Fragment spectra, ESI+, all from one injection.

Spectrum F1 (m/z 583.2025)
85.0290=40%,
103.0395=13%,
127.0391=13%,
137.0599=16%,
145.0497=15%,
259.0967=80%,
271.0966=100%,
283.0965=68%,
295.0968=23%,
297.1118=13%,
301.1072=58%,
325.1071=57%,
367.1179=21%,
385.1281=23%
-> Ion formula C27H35O14+; adduct and structure open. Class: Stilbenes. Estimated probability 1.00. It comes off at 4.7 min.
Peaks: 85.0290 C4H5O2+; 103.0395 C4H7O3+; 127.0391 C6H7O3+; 137.0599 C8H9O2+; 145.0497 C6H9O4+; 259.0967 C15H15O4+; 271.0966 C16H15O4+; 283.0965 C17H15O4+; 295.0968 C18H15O4+; 297.1118 C18H17O4+; 301.1072 C17H17O5+; 325.1071 C19H17O5+; 385.1281 C21H21O7+

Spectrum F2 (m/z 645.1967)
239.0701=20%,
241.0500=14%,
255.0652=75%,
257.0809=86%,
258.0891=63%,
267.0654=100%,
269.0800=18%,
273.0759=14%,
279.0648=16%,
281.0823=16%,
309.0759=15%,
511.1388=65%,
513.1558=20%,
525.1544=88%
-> C35H33O12+; most likely C35H32O12 as [M+H]+. No structure assigned. Estimated probability 0.98. It comes off at 4.7 min.
Peaks: 239.0701 C15H11O3+; 241.0500 C14H9O4+; 255.0652 C15H11O4+; 257.0809 C15H13O4+; 258.0891 C15H14O4+•; 267.0654 C16H11O4+; 269.0800 C16H13O4+; 273.0759 C15H13O5+; 279.0648 C17H11O4+; 281.0823 C17H13O4+; 309.0759 C18H13O5+; 511.1388 C30H23O8+; 513.1558 C30H25O8+; 525.1544 C31H25O8+

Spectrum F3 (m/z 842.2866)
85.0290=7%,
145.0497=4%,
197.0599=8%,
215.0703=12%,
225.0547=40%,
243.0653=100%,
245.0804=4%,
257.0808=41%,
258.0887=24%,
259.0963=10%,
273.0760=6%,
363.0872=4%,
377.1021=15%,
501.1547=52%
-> C41H48NO18+; most likely C41H44O18 as [M+NH4]+. No structure assigned. Estimated probability 0.97. It comes off at 4.7 min.
Peaks: 85.0290 C4H5O2+; 145.0497 C6H9O4+; 197.0599 C13H9O2+; 215.0703 C13H11O3+; 225.0547 C14H9O3+; 243.0653 C14H11O4+; 245.0804 C14H13O4+; 257.0808 C15H13O4+; 258.0887 C15H14O4+•; 259.0963 C15H15O4+; 273.0760 C15H13O5+; 363.0872 C21H15O6+; 377.1021 C22H17O6+; 501.1547 C29H25O8+
Chance of each structure for C41H44O18 [M+NH4]+: 16% COc1cc(C2Oc3cc(C=Cc4cc(O)cc(OC5OC(CO)C(O)C(O)C5O)c4)ccc3OC2c2cc(O)cc(OC3OC(CO)C(O)C(O)C3O)c2)ccc1O; 4% COc1cc(C2Oc3c(O)cc(C=Cc4cc(O)cc(OC5OC(CO)C(O)C(O)C5O)c4)cc3C2c2cc(O)cc(OC3OC(CO)C(O)C(O)C3O)c2)ccc1O; 80% not listed

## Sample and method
Organism: Picea glauca
Acquired on: Orbitrap Fusion
Study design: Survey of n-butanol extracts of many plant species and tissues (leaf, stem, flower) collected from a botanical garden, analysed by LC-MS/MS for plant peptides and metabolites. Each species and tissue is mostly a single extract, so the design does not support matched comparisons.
Setting: botanical garden, adult live plants
Material: stem
Study: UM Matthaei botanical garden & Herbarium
